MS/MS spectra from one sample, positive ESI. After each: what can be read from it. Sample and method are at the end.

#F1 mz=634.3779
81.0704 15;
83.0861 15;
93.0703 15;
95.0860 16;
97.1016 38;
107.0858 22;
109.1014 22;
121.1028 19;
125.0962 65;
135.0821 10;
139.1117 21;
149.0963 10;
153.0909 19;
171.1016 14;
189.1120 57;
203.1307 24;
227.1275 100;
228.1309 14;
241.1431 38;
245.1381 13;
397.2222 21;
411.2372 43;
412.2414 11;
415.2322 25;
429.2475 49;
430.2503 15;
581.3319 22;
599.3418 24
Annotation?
Ion formula C31H56NO12+; adduct and structure open. Elutes at 5.0 min.
Assigned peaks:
- 599.3418: C31H51O11+ loss of H2O + NH3
- 581.3319: C31H49O10+ loss of 2 H2O + NH3
- 429.2475: C22H37O8+
- 415.2322: C21H35O8+
- 411.2372: C22H35O7+
- 397.2222: C21H33O7+
- 245.1381: C12H21O5+
- 241.1431: C13H21O4+
- 227.1275: C12H19O4+
- 203.1307: C13H17NO+•
- 189.1120: C9H17O4+
- 171.1016: C9H15O3+
- 153.0909: C9H13O2+
- 149.0963: C10H13O+
- 139.1117: C9H15O+
- 109.1014: C8H13+
- 107.0858: C8H11+
- 97.1016: C7H13+
- 95.0860: C7H11+
- 93.0703: C7H9+
- 83.0861: C6H11+
- 81.0704: C6H9+

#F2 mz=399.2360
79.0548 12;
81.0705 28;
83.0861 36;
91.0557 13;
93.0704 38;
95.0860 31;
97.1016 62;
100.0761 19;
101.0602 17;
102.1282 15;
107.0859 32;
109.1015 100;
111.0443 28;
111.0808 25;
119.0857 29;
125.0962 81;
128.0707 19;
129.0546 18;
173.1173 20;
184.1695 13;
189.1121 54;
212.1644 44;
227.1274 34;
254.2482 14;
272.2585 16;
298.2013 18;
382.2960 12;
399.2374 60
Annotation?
Ion formula C21H35O7+; adduct and structure open. May be an in-source fragment. Elutes at 5.0 min.
Assigned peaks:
- 399.2374: precursor
- 227.1274: C12H19O4+
- 189.1121: C9H17O4+
- 173.1173: C9H17O3+
- 129.0546: C6H9O3+
- 119.0857: C9H11+
- 111.0808: C7H11O+
- 111.0443: C6H7O2+
- 109.1015: C8H13+
- 107.0859: C8H11+
- 101.0602: C5H9O2+
- 97.1016: C7H13+
- 95.0860: C7H11+
- 93.0704: C7H9+
- 83.0861: C6H11+
- 81.0705: C6H9+
- 79.0548: C6H7+

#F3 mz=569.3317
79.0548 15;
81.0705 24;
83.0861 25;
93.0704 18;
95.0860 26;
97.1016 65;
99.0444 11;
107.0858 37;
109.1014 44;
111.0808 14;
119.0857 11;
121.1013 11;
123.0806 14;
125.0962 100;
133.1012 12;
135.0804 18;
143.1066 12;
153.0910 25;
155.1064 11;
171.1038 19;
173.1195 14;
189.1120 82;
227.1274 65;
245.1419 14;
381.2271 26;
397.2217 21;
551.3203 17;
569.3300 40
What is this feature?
Level 4: C30H49O10+. Elutes at 5.1 min.
Assigned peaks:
- 569.3300: precursor
- 551.3203: C30H47O9+ loss of H2O
- 397.2217: C21H33O7+
- 381.2271: C21H33O6+
- 227.1274: C12H19O4+
- 189.1120: C9H17O4+
- 155.1064: C9H15O2+
- 153.0910: C9H13O2+
- 143.1066: C8H15O2+
- 133.1012: C10H13+
- 119.0857: C9H11+
- 111.0808: C7H11O+
- 109.1014: C8H13+
- 107.0858: C8H11+
- 99.0444: C5H7O2+
- 97.1016: C7H13+
- 95.0860: C7H11+
- 93.0704: C7H9+
- 83.0861: C6H11+
- 81.0705: C6H9+
- 79.0548: C6H7+

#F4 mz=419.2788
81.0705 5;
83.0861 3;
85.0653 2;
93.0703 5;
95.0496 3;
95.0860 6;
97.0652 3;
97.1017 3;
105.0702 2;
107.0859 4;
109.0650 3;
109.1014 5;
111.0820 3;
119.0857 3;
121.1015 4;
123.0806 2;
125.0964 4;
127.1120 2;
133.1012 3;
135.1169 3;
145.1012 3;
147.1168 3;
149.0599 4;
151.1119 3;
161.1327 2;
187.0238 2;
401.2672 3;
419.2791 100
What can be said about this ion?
Formula only (level 4): ion C25H39O5+; adduct uncertain. Elutes at 5.1 min.
Assigned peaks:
- 419.2791: precursor
- 161.1327: C12H17+
- 151.1119: C10H15O+
- 149.0599: C9H9O2+
- 147.1168: C11H15+
- 145.1012: C11H13+
- 135.1169: C10H15+
- 133.1012: C10H13+
- 127.1120: C8H15O+
- 119.0857: C9H11+
- 109.1014: C8H13+
- 109.0650: C7H9O+
- 107.0859: C8H11+
- 105.0702: C8H9+
- 97.1017: C7H13+
- 97.0652: C6H9O+
- 95.0860: C7H11+
- 95.0496: C6H7O+
- 93.0703: C7H9+
- 85.0653: C5H9O+
- 83.0861: C6H11+
- 81.0705: C6H9+

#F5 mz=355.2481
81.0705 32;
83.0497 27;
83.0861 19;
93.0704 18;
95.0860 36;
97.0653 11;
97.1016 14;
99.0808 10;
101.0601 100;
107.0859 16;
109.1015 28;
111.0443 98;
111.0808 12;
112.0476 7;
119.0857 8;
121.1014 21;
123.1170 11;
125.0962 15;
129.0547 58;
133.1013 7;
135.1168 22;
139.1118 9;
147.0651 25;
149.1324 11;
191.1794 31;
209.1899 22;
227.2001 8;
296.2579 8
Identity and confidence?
Ion formula C20H35O5+; adduct and structure open. Elutes at 5.2 min.
Assigned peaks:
- 227.2001: C14H27O2+
- 209.1899: C14H25O+
- 191.1794: C14H23+
- 149.1324: C11H17+
- 147.0651: C6H11O4+
- 139.1118: C9H15O+
- 135.1168: C10H15+
- 133.1013: C10H13+
- 129.0547: C6H9O3+
- 123.1170: C9H15+
- 119.0857: C9H11+
- 111.0808: C7H11O+
- 111.0443: C6H7O2+
- 109.1015: C8H13+
- 107.0859: C8H11+
- 101.0601: C5H9O2+
- 99.0808: C6H11O+
- 97.1016: C7H13+
- 97.0653: C6H9O+
- 95.0860: C7H11+
- 93.0704: C7H9+
- 83.0861: C6H11+
- 83.0497: C5H7O+
- 81.0705: C6H9+

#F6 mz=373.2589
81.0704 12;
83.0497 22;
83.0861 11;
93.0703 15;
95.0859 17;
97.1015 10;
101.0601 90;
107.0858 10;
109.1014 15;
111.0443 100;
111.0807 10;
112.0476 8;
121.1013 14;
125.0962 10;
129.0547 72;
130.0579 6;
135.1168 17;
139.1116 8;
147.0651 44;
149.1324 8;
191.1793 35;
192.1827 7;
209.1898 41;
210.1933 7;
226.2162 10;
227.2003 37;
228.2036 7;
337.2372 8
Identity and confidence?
Likely formula C20H36O6 ([M+H]+, ion C20H37O6+). Elutes at 5.2 min.
Assigned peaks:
- 337.2372: C20H33O4+ loss of 2 H2O
- 227.2003: C14H27O2+
- 209.1898: C14H25O+
- 191.1793: C14H23+
- 149.1324: C11H17+
- 147.0651: C6H11O4+
- 139.1116: C9H15O+
- 135.1168: C10H15+
- 129.0547: C6H9O3+
- 111.0807: C7H11O+
- 111.0443: C6H7O2+
- 109.1014: C8H13+
- 107.0858: C8H11+
- 101.0601: C5H9O2+
- 97.1015: C7H13+
- 95.0859: C7H11+
- 93.0703: C7H9+
- 83.0861: C6H11+
- 83.0497: C5H7O+
- 81.0704: C6H9+

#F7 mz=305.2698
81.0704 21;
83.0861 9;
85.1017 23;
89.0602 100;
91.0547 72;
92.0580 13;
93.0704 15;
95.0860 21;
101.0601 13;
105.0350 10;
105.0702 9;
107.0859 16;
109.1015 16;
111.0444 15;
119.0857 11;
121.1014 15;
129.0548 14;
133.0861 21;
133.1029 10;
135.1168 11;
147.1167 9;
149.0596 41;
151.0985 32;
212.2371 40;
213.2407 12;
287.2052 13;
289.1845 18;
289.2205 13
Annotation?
Likely formula C17H36O4 ([M+H]+, ion C17H37O4+). Class: Organooxygen compounds. Elutes at 5.2 min.
Assigned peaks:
- 147.1167: C11H15+
- 135.1168: C10H15+
- 119.0857: C9H11+
- 109.1015: C8H13+
- 107.0859: C8H11+
- 105.0702: C8H9+
- 101.0601: C5H9O2+
- 95.0860: C7H11+
- 93.0704: C7H9+
- 91.0547: C7H7+
- 85.1017: C6H13+
- 83.0861: C6H11+
- 81.0704: C6H9+
Structure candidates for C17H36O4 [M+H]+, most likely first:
- 2-[2-(2-undecoxyethoxy)ethoxy]ethanol, CCCCCCCCCCCOCCOCCOCCO (0.47)
- other (0.53)

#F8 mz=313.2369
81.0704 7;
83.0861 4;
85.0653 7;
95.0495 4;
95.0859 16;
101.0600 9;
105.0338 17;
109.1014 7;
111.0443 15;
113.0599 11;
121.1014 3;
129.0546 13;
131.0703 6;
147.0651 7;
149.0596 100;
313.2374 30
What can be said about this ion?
Ion formula C18H33O4+; adduct and structure open. Elutes at 5.3 min.
Assigned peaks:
- 313.2374: precursor
- 149.0596: C9H9O2+
- 147.0651: C6H11O4+
- 131.0703: C6H11O3+
- 129.0546: C6H9O3+
- 113.0599: C6H9O2+
- 111.0443: C6H7O2+
- 109.1014: C8H13+
- 105.0338: C7H5O+
- 101.0600: C5H9O2+
- 95.0859: C7H11+
- 95.0495: C6H7O+
- 85.0653: C5H9O+
- 83.0861: C6H11+
- 81.0704: C6H9+

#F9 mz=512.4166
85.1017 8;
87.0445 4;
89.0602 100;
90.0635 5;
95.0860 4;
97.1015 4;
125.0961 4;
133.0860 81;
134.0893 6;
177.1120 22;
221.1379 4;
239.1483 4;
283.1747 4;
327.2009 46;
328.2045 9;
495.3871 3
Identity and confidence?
Likely formula C26H54O8 ([M+NH4]+, ion C26H58NO8+). Class: Organooxygen compounds. Elutes at 5.4 min.
Assigned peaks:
- 327.2009: C14H31O8+
- 283.1747: C12H27O7+
- 239.1483: C10H23O6+
- 221.1379: C10H21O5+
- 177.1120: C8H17O4+
- 133.0860: C6H13O3+
- 89.0602: C4H9O2+
- 87.0445: C4H7O2+
- 85.1017: C6H13+
Structure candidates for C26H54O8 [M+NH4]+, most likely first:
- Dodecylheptaglycol, CCCCCCCCCCCCOCCOCCOCCOCCOCCOCCOCCO (0.30)
- CCCCCCCCCCC(C)OCCOCCOCCOCCOCCOCCOCCO (in silico) (0.05)
- other (0.65)

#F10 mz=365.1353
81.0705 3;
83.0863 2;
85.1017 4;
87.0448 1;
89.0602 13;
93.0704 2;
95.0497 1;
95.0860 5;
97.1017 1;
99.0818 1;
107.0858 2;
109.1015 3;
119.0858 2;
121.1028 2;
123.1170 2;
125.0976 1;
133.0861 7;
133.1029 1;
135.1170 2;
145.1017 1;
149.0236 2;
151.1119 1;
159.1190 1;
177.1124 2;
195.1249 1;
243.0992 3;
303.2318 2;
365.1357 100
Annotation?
Likely formula C20H22O5 ([M+Na]+, ion C20H22NaO5+). Elutes at 5.5 min.
Assigned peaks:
- 365.1357: precursor
- 243.0992: C13H16NaO3+
- 151.1119: C10H15O+
- 149.0236: C8H5O3+
- 145.1017: C11H13+
- 135.1170: C10H15+
- 123.1170: C9H15+
- 119.0858: C9H11+
- 109.1015: C8H13+
- 107.0858: C8H11+
- 97.1017: C7H13+
- 95.0860: C7H11+
- 95.0497: C6H7O+
- 93.0704: C7H9+
- 87.0448: C4H7O2+
- 85.1017: C6H13+
- 83.0863: C6H11+
- 81.0705: C6H9+

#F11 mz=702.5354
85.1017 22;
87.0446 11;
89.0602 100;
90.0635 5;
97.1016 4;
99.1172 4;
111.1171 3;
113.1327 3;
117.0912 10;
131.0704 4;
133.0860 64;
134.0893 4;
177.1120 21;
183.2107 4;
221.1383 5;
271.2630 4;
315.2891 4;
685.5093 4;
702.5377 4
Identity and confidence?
Likely formula C35H72O12 ([M+NH4]+, ion C35H76NO12+). Class: Organooxygen compounds. Elutes at 5.6 min.
Assigned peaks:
- 702.5377: precursor
- 685.5093: C35H73O12+ loss of NH3
- 221.1383: C10H21O5+
- 183.2107: C13H27+
- 177.1120: C8H17O4+
- 133.0860: C6H13O3+
- 117.0912: C6H13O2+
- 99.1172: C7H15+
- 89.0602: C4H9O2+
- 87.0446: C4H7O2+
- 85.1017: C6H13+
Structure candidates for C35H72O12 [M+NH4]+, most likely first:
- CCCCCCCCCCCCCOCCOCCOCCOCCOCCOCCOCCOCCOCCOCCOCCO (0.30)
- CC(C)CCCCCCCCCCOCCOCCOCCOCCOCCOCCOCCOCCOCCOCCOCCO (0.08)
- other (0.62)

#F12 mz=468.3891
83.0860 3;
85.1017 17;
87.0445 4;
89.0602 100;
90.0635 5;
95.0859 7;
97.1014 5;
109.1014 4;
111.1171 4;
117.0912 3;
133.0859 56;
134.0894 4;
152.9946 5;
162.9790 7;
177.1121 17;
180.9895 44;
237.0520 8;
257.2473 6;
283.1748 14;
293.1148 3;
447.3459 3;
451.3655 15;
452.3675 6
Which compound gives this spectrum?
Likely formula C24H50O7 ([M+NH4]+, ion C24H54NO7+). Class: Organooxygen compounds. Elutes at 5.6 min.
Assigned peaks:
- 451.3655: C24H51O7+ loss of NH3
- 283.1748: C12H27O7+
- 257.2473: C16H33O2+
- 109.1014: C8H13+
- 97.1014: C7H13+
- 95.0859: C7H11+
- 87.0445: C4H7O2+
- 85.1017: C6H13+
Structure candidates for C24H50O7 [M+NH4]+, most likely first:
- Hexaethylene glycol monododecyl ether, CCCCCCCCCCCCOCCOCCOCCOCCOCCOCCO (0.44)
- other (0.56)

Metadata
Species named by the depositors: Bike
Instrument: Q Exactive
Preparation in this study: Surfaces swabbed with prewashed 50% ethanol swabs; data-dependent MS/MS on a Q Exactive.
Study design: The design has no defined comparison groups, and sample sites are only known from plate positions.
Material: swab of bike, helmet or lock surface
Extract: 50% ethanol swab
Setting: bike and helmet surfaces
Project: Wide MS Course Human Habitat Group 1
Repository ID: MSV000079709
